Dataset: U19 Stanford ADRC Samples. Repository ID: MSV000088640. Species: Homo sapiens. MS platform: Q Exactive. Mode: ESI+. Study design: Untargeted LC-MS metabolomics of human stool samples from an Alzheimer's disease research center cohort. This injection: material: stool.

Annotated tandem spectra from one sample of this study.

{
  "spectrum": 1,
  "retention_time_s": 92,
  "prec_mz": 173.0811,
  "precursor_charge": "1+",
  "data": [[55.0184, 25], [55.0547, 22], [67.0546, 25], [79.0545, 24], [81.0701, 405, "C6H9+"], [82.0734, 30], [83.0493, 27], [85.0285, 34], [85.0649, 45, "C5H9O+"], [91.0542, 29], [93.0700, 59, "C7H9+"], [97.0649, 30], [109.0650, 678, "C7H9O+"], [110.0683, 54], [111.0442, 251, "C6H7O2+"], [112.0476, 20], [119.0494, 32], [127.0756, 270, "C7H11O2+"], [128.0789, 20], [137.0601, 999, "C8H9O2+"], [138.0634, 109], [155.0704, 191, "C8H11O3+"], [156.1020, 116], [173.0811, 105, "C8H13O4+ precursor"]]
}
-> The ion is C8H13O4+.

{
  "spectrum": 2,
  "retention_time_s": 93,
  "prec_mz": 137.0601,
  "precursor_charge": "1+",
  "data": [[55.0183, 32, "C3H3O+"], [67.0546, 81, "C5H7+"], [68.9974, 36, "C3HO2+"], [79.0544, 167, "C6H7+"], [81.0336, 20, "C5H5O+"], [81.0701, 638, "C6H9+"], [82.0735, 36], [91.0543, 334, "C7H7+"], [92.0576, 24], [93.0700, 104, "C7H9+"], [95.0493, 51, "C6H7O+"], [97.0649, 31], [109.0650, 999, "C7H9O+"], [110.0603, 48], [110.0683, 67], [119.0494, 156, "C8H7O+"], [121.0398, 72], [128.9511, 29], [137.0601, 295, "C8H9O2+ precursor"]]
}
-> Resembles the [M+H]+ spectrum of 4-Methylcatechol (Cc1ccc(O)c(O)c1, m/z 125.0597); the precursor differs by +C. Formula C8H8O2, [M+H]+. The formula is firmer than the structure. May be an in-source fragment of 1.

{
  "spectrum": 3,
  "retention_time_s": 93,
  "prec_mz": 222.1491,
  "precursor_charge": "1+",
  "data": [[55.0547, 67, "C4H7+"], [58.0656, 409, "C3H8N+"], [59.0734, 38], [60.0813, 42, "C3H10N+"], [73.0287, 39, "C3H5O2+"], [79.0546, 36, "C6H7+"], [83.0495, 48, "C5H7O+"], [85.0650, 29, "C5H9O+"], [91.0543, 144, "C7H7+"], [93.0699, 118, "C7H9+"], [99.0441, 25, "C5H7O2+"], [101.0599, 124, "C5H9O2+"], [113.9640, 39], [117.0548, 63], [118.0415, 28], [119.0494, 424, "C8H7O+"], [120.0526, 38], [121.0650, 73, "C8H9O+"], [122.0967, 460, "C8H12N+"], [123.1001, 52], [135.0444, 92, "C8H7O2+"], [137.9646, 59], [141.9590, 101], [155.9749, 59], [156.9828, 28], [159.9694, 43], [163.0388, 105], [165.0548, 143], [168.1102, 48], [177.9567, 35], [178.1230, 397, "C11H16NO+"], [179.1264, 37], [182.9623, 28], [200.9730, 67], [203.0899, 26], [222.1490, 999, "C13H20NO2+ precursor"]]
}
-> The ion is C13H20NO2+.

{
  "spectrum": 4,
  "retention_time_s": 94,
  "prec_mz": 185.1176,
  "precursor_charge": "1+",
  "data": [[55.0548, 43, "C4H7+"], [57.0340, 91, "C3H5O+"], [71.0495, 46, "C4H7O+"], [79.0545, 132, "C6H7+"], [81.0701, 220, "C6H9+"], [84.9599, 154], [85.0649, 999, "C5H9O+"], [86.0683, 56], [91.0543, 68, "C7H7+"], [93.0699, 94, "C7H9+"], [95.0856, 160, "C7H11+"], [97.0649, 66, "C6H9O+"], [97.1013, 167, "C7H13+"], [105.0701, 52, "C8H9+"], [107.0857, 600, "C8H11+"], [108.0890, 45], [109.0650, 704, "C7H9O+"], [110.0682, 56], [111.0806, 50, "C7H11O+"], [114.9566, 53], [116.9720, 43], [117.9799, 92], [121.1014, 250, "C9H13+"], [123.0806, 198, "C8H11O+"], [125.0600, 43, "C7H9O2+"], [125.0964, 326, "C8H13O+"], [126.0554, 48], [127.0758, 44, "C7H11O2+"], [131.0858, 231, "C10H11+"], [139.1122, 67, "C9H15O+"], [149.0711, 72], [149.0964, 328, "C10H13O+"], [153.0548, 66], [167.0821, 59], [167.1069, 666, "C10H15O2+"], [168.1102, 78]]
}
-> The ion is C10H17O3+.

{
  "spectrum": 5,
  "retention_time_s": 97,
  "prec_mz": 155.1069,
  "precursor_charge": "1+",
  "data": [[55.0184, 41, "C3H3O+"], [57.0340, 46, "C3H5O+"], [67.0546, 123, "C5H7+"], [69.0703, 109, "C5H9+"], [71.0495, 173, "C4H7O+"], [72.9375, 87], [79.0545, 97, "C6H7+"], [81.0701, 367, "C6H9+"], [83.0494, 88, "C5H7O+"], [83.9300, 44], [85.0286, 74, "C4H5O2+"], [85.0650, 127, "C5H9O+"], [91.0543, 45, "C7H7+"], [93.0700, 181, "C7H9+"], [95.0493, 226, "C6H7O+"], [95.0856, 491, "C7H11+"], [96.0890, 57], [97.0649, 881, "C6H9O+"], [98.0682, 54], [99.0442, 498, "C5H7O2+"], [100.0474, 38], [107.0857, 62, "C8H11+"], [109.0650, 294, "C7H9O+"], [109.1014, 159, "C8H13+"], [110.0602, 51], [111.0443, 342, "C6H7O2+"], [111.0807, 77, "C7H11O+"], [113.9640, 137], [119.0859, 45, "C9H11+"], [127.0758, 99, "C7H11O2+"], [137.0602, 128], [137.0713, 57], [137.0965, 239, "C9H13O+"], [138.0919, 41], [139.0757, 46, "C8H11O2+"], [155.1069, 999, "C9H15O2+ precursor"]]
}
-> The ion is C9H15O2+.

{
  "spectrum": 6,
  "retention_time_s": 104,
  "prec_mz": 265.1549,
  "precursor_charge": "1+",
  "data": [[72.0811, 34, "C4H10N+ valine immonium"], [104.0529, 22], [118.0866, 24, "C5H12NO2+ (*NC(C(=O)O)C(C)C)"], [120.0811, 999, "C8H10N+ phenylalanine immonium"], [121.0844, 67], [122.0716, 31], [219.1495, 35, "C13H19N2O+"], [223.0943, 20], [265.1548, 117, "C14H21N2O3+ precursor"]]
}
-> [M+H]+ of Phenylalanylvaline (C14H20N2O3); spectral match. CC(C)C(NC(=O)C(N)Cc1ccccc1)C(=O)O

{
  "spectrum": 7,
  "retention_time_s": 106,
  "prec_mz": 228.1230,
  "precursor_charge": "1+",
  "data": [[55.0548, 46, "C4H7+"], [81.0701, 38], [83.0493, 35], [93.0701, 32], [95.0492, 45, "C6H7O+"], [95.0856, 39], [100.0758, 79, "C5H10NO+"], [101.0599, 77, "C5H9O2+"], [105.0701, 34], [109.0652, 45, "C7H9O+"], [110.0603, 71, "C6H8NO+"], [123.0807, 50, "C8H11O+"], [125.0600, 56, "C7H9O2+"], [128.0709, 60, "C6H10NO2+"], [137.0964, 34], [139.0760, 33], [140.0710, 43, "C7H10NO2+"], [141.0551, 64, "C7H9O3+"], [147.0809, 47, "C10H11O+"], [149.0965, 48, "C10H13O+"], [151.0757, 43, "C9H11O2+"], [164.1080, 35], [165.0916, 118, "C10H13O2+"], [166.0863, 102, "C9H12NO2+"], [166.1232, 49, "C10H16NO+"], [167.1070, 43, "C10H15O2+"], [179.0343, 34], [182.1182, 87, "C10H16NO2+"], [183.1022, 133, "C10H15O3+"], [193.0866, 79, "C11H13O3+"], [194.1184, 38], [195.0657, 84], [210.0764, 49], [210.1129, 999, "C11H16NO3+"], [211.1163, 157], [228.1232, 62, "C11H18NO4+ precursor"]]
}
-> The ion is C11H18NO4+.

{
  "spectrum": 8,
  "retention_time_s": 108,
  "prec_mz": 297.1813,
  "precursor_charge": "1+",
  "data": [[55.0548, 22, "C4H7+"], [83.0494, 6, "C5H7O+"], [87.0442, 17, "C4H7O2+"], [97.0762, 65, "C5H9N2+"], [101.0599, 23, "C5H9O2+"], [123.0441, 5, "C7H7O2+"], [139.0384, 5, "C7H7O3+"], [191.1185, 9, "C11H15N2O+"], [197.1290, 123, "C10H17N2O2+"], [198.1323, 11], [251.1254, 12], [280.1546, 5, "C15H22NO4+"], [281.1365, 12], [281.1508, 7, "C14H21N2O4+"], [297.1812, 999, "C15H25N2O4+ precursor"]]
}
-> Ion formula probably C15H25N2O4+.
